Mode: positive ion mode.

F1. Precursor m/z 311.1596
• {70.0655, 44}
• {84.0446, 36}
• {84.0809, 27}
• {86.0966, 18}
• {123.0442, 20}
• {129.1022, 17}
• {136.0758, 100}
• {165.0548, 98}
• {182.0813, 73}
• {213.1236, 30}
Formula only (level 4): ion C15H23N2O5+; adduct uncertain. Retention time: 0.5 min.
Assigned peaks: 70.0655 C4H8N+; 84.0446 C4H6NO+; 84.0809 C5H10N+; 86.0966 C5H12N+; 123.0442 C7H7O2+; 129.1022 C6H13N2O+; 136.0758 C8H10NO+; 165.0548 C9H9O3+; 182.0813 C9H12NO3+; 213.1236 C10H17N2O3+ (loss of C5H6O2)

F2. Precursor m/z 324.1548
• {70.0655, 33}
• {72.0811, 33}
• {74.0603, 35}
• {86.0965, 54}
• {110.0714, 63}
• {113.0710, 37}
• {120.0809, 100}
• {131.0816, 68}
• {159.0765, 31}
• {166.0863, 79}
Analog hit: Glu-Val-Phe | CC(C)C(NC(=O)C(N)CCC(=O)O)C(=O)NC(Cc1ccccc1)C(=O)O | [M+H]+ | delta -70.0419 | -C4H6O. Formula C15H21N3O5, [M+H]+. The formula is firmer than the structure. Retention time: 1.0 min.
Assigned peaks: 70.0655 C4H8N+; 72.0811 C4H10N+; 74.0603 C3H8NO+; 86.0965 C5H12N+; 110.0714 C5H8N3+; 113.0710 C5H9N2O+; 120.0809 C8H10N+; 131.0816 C5H11N2O2+; 159.0765 C6H11N2O3+; 166.0863 C9H12NO2+

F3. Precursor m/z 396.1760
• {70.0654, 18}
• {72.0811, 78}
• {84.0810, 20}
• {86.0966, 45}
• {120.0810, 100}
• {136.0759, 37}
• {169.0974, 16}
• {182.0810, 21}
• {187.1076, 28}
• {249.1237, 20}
Ion C18H26N3O7+, likely [M+H]+ of C18H25N3O7; structure open. Retention time: 1.1 min.
Chance of each structure for C18H25N3O7 [M+H]+: Val-Asp-Tyr, CC(C)C(N)C(=O)NC(CC(=O)O)C(=O)NC(Cc1ccc(O)cc1)C(=O)O, p=0.49; other, p=0.51
Assigned peaks: 70.0654 C4H8N+; 72.0811 C4H10N+; 84.0810 C5H10N+; 86.0966 C5H12N+; 120.0810 C8H10N+; 136.0759 C8H10NO+; 169.0974 C8H13N2O2+; 182.0810 C9H12NO3+; 187.1076 C8H15N2O3+; 249.1237 C13H17N2O3+

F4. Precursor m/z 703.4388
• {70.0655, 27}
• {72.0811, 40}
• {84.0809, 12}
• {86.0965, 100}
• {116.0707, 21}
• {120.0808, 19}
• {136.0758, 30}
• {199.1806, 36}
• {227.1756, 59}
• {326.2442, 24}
Ion C36H59N6O8+, likely [M+H]+ of C36H58N6O8; structure open. Retention time: 3.5 min.
Chance of each structure for C36H58N6O8 [M+H]+: CC(C)CC(N)C(=O)NC(CC(C)C)C(=O)NC(C(=O)NC(C(=O)NC(Cc1ccc(O)cc1)C(=O)N1CCCC1C(=O)O)C(C)C)C(C)C (in silico), p=0.14; other, p=0.86
Assigned peaks: 70.0655 C4H8N+; 72.0811 C4H10N+; 84.0809 C5H10N+; 86.0965 C5H12N+; 116.0707 C5H10NO2+; 120.0808 C8H10N+; 136.0758 C8H10NO+; 199.1806 C11H23N2O+; 227.1756 C12H23N2O2+; 326.2442 C17H32N3O3+

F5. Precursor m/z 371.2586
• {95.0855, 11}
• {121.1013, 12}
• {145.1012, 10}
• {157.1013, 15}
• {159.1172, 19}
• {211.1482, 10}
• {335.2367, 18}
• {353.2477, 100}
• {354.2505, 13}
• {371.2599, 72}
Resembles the [M+H-2H2O]+ spectrum of Muricholic acid (CC(CCC(=O)O)C1CCC2C3C(O)C(O)C4CC(O)CCC4(C)C3CCC12C, m/z 373.2737); the precursor differs by -H2. Ion formula C24H35O3+. The formula is firmer than the structure. Retention time: 3.9 min.
Assigned peaks: 95.0855 C7H11+; 121.1013 C9H13+; 145.1012 C11H13+; 157.1013 C12H13+; 159.1172 C12H15+; 211.1482 C16H19+; 335.2367 C24H31O+ (loss of 2 H2O); 353.2477 C24H33O2+ (loss of H2O); 371.2599 C24H35O3+ (precursor)

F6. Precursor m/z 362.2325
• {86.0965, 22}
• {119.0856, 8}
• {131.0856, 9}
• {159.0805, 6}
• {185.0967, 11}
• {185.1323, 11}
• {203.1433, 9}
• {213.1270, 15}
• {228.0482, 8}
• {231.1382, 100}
Ion C21H32NO4+, likely [M+H]+ of C21H31NO4; structure open. Retention time: 3.9 min.
Assigned peaks: 86.0965 C5H12N+; 119.0856 C9H11+; 131.0856 C10H11+; 159.0805 C11H11O+; 185.0967 C13H13O+; 185.1323 C14H17+; 203.1433 C14H19O+; 213.1270 C15H17O+; 231.1382 C15H19O2+

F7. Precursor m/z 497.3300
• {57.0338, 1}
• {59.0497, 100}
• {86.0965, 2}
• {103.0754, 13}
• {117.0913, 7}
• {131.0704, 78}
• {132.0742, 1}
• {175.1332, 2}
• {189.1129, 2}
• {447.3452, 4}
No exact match. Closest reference: PPG (8), CC(O)COC(C)COC(C)COC(C)COC(C)COC(C)COC(C)COC(C)CO ([M+H]+ 483.3528), shifted by +13.9793 (+O -H2). That gives C24H48O10 ([M+H]+). Most simply CH2 oxidized to a carbonyl, position undetermined. Treat the relationship as a lead only. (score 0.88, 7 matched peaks). Retention time: 4.6 min.
Assigned peaks: 57.0338 C3H5O+; 59.0497 C3H7O+; 117.0913 C6H13O2+; 131.0704 C6H11O3+; 175.1332 C9H19O3+; 189.1129 C9H17O4+

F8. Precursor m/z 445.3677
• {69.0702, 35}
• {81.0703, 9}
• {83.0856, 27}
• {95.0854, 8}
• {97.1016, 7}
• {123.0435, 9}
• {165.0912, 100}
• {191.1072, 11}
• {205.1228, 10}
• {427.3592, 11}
Ion formula C29H49O3+; adduct and structure open. Retention time: 8.0 min.
Assigned peaks: 69.0702 C5H9+; 81.0703 C6H9+; 83.0856 C6H11+; 95.0854 C7H11+; 97.1016 C7H13+; 123.0435 C7H7O2+; 165.0912 C10H13O2+; 191.1072 C12H15O2+; 205.1228 C13H17O2+; 427.3592 C29H47O2+ (loss of H2O)

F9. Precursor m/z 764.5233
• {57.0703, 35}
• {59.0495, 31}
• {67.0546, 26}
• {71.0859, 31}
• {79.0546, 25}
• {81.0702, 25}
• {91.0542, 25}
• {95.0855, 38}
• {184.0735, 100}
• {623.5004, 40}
Ion formula C43H75NO8P+; adduct and structure open. Retention time: 8.6 min.
Assigned peaks: 57.0703 C4H9+; 59.0495 C3H7O+; 67.0546 C5H7+; 71.0859 C5H11+; 79.0546 C6H7+; 81.0702 C6H9+; 91.0542 C7H7+; 95.0855 C7H11+; 184.0735 C5H15NO4P+

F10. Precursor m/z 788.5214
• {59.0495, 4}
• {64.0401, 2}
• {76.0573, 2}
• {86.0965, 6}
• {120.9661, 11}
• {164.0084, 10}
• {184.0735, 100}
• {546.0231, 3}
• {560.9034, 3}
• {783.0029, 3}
The ion is best explained as C45H75NO8P+. Retention time: 9.2 min.
Assigned peaks: 59.0495 C3H7O+; 86.0965 C5H12N+; 184.0735 C5H15NO4P+

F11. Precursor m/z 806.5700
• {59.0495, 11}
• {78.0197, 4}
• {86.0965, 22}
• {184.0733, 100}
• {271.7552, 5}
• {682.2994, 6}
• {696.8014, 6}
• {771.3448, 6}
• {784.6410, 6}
phosphatidylcholine; PC 38:6; C46H80NO8P; [M+H]+. Retention time: 9.3 min.
Assigned peaks: 59.0495 C3H7O+; 86.0965 C5H12N+; 184.0733 C5H15NO4P+

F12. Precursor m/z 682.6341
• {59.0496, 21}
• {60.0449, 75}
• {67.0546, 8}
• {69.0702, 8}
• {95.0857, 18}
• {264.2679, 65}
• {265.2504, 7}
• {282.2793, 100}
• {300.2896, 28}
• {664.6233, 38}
Ion C42H84NO5+, likely [M+H]+ of C42H83NO5; structure open. Retention time: 9.5 min.
Assigned peaks: 59.0496 C3H7O+; 60.0449 C2H6NO+; 67.0546 C5H7+; 69.0702 C5H9+; 95.0857 C7H11+; 264.2679 C18H34N+; 282.2793 C18H36NO+; 300.2896 C18H38NO2+; 664.6233 C42H82NO4+ (loss of H2O)

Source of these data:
Source: Mus musculus
Instrument: Q Exactive
Extract: methanol-water (1:1)
Material: caecum
Method: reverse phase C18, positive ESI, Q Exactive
Study: ABX 3D Mouse Plates 1-16
